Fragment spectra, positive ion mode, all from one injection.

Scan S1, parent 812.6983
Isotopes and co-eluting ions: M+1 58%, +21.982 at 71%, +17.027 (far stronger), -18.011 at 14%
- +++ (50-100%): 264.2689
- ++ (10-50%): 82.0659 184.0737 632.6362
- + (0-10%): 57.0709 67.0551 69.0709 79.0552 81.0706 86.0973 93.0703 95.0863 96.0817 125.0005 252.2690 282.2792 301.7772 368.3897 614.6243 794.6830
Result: Level 3: HexCer 18:1;O2/24:0 | C48H93NO8 | [M+H]+. Double-bond positions are not determined. Retention time: 7.9 min. Energy setting: 40.

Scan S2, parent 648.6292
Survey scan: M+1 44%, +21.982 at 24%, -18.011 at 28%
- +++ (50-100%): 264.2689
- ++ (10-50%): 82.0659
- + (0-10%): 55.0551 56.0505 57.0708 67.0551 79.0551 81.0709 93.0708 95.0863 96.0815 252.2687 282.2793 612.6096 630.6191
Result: Fragments are those of a ceramide. Mass fits Cer 18:1;O2/24:1, C42H81NO3, as [M+H]+. Retention time: 7.8 min. Energy setting: 40.

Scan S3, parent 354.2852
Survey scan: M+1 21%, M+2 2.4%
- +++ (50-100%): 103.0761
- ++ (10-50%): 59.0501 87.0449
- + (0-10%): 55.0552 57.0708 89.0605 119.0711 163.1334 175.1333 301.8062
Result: Assigned ions: 103.0761 C5H11O2+, 87.0449 C4H7O2+, 59.0501 C3H7O+, 57.0708 C4H9+. Ion C17H40NO6+, likely [M+NH4]+ of C17H36O6; structure open. Class: Organooxygen compounds. Retention time: 7.9 min. Energy setting: 40.
Ranked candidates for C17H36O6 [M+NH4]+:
  CCCCOCCOCCOCOCCOCCOCCCC, p=38%
  none of these, p=62%

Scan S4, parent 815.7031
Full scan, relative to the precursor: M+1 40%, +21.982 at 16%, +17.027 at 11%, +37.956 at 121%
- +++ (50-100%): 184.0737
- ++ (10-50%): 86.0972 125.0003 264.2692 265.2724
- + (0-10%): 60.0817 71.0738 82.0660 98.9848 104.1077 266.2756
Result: Assigned ions: 264.2692 C18H34N+, 184.0737 C5H15NO4P+, 125.0003 C2H6O4P+, 86.0972 C5H12N+, 82.0660 C5H8N+, 60.0817 C3H10N+. Lipid: SM 42:1;O2 (C47H95N2O6P, [M+H]+). Retention time: 7.8 min. Energy setting: 40.

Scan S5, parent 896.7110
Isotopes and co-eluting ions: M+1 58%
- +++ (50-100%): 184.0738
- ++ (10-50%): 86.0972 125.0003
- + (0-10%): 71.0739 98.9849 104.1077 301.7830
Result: Main product ions: 184.0738 C5H15NO4P+, 125.0003 C2H6O4P+, 86.0972 C5H12N+. [M+H]+ of PC 44:3, C52H98NO8P (rule-based lipid annotation). Retention time: 7.9 min. Energy setting: 40.

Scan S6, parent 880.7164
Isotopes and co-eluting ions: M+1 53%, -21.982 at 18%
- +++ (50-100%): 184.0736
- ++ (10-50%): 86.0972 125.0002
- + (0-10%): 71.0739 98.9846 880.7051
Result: Fragment formulas: 184.0736 C5H15NO4P+, 125.0002 C2H6O4P+, 86.0972 C5H12N+. [M+H]+ of PC O-44:4, C52H98NO7P (rule-based lipid annotation). Retention time: 7.9 min. Energy setting: 40.

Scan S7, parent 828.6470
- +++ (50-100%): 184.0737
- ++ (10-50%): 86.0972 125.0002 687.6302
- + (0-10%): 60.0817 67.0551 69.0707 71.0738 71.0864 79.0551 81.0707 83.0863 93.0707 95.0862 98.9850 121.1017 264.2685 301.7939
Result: Peaks explained: 687.6302 C45H83O4+, 184.0737 C5H15NO4P+, 125.0002 C2H6O4P+, 86.0972 C5H12N+. The ion is C47H91NO8P+. Class: Glycerophospholipids. Retention time: 7.9 min. Energy setting: 40.

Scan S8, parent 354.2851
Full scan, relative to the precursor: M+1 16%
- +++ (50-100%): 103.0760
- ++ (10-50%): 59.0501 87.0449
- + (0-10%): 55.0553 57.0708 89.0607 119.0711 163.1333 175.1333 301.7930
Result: Peaks explained: 103.0760 C5H11O2+, 59.0501 C3H7O+. Ion C17H40NO6+, likely [M+NH4]+ of C17H36O6; structure open. Class: Organooxygen compounds. Retention time: 7.9 min. Energy setting: 40.
Ranked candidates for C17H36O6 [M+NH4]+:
  CCCCOCCOCCOCOCCOCCOCCCC, p=38%
  none of these, p=62%

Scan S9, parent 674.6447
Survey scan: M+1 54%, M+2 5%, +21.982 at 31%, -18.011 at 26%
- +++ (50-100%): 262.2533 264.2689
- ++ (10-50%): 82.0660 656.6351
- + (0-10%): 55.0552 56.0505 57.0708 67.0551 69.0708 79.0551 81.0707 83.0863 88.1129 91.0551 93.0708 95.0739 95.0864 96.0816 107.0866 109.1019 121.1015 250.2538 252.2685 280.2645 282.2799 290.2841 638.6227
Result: Peaks explained: 282.2799 C18H36NO+, 280.2645 C18H34NO+, 82.0660 C5H8N+, 81.0707 C6H9+, 79.0551 C6H7+, 67.0551 C5H7+. Lipid: Cer 44:3;O2 (C44H83NO3, [M+H]+). Only the total of carbons and double bonds is known. Retention time: 7.8 min. Energy setting: 40.

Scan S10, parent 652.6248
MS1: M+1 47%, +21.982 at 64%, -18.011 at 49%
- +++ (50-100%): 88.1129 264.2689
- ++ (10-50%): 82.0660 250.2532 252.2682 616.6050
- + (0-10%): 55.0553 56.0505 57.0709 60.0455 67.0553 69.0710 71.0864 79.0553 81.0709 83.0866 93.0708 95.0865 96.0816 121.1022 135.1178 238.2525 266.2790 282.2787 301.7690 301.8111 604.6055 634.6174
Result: Peaks explained: 634.6174 C41H80NO3+, 616.6050 C41H78NO2+, 604.6055 C40H78NO2+, 88.1129 C5H14N+, 82.0660 C5H8N+, 56.0505 C3H6N+. Ion C41H82NO4+, likely [M+H]+ of C41H81NO4; structure open. Retention time: 7.9 min. Energy setting: 40.

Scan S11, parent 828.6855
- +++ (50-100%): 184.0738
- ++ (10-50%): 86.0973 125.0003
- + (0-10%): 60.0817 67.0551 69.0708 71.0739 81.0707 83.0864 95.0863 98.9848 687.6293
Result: Lipid: PC O-40:2 (C48H94NO7P, [M+H]+). Retention time: 7.9 min. Energy setting: 40.

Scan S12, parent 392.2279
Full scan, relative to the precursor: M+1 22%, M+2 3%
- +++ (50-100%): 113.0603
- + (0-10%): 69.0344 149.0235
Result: Peaks explained: 113.0603 C6H9O2+, 69.0344 C4H5O+. Ion C18H34NO8+, likely [M+NH4]+ of C18H30O8; structure open. Retention time: 7.9 min. Energy setting: 40.
Ranked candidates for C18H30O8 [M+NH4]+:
  C=C(C)C(=O)OCCOCCOCCOCCOCCOC(=O)C(=C)C, p=53%
  none of these, p=47%

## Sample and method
Sample origin: Homo sapiens
Mass spectrometer: Thermo Q Exactive HF hybrid Orbitrap
Study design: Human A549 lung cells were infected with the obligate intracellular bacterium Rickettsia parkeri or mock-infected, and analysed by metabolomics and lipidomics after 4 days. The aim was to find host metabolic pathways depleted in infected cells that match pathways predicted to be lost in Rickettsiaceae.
Sample: time: 4 days; material: A549 cells; strain: A549; treatment: mock infection (DMEM only)
Study: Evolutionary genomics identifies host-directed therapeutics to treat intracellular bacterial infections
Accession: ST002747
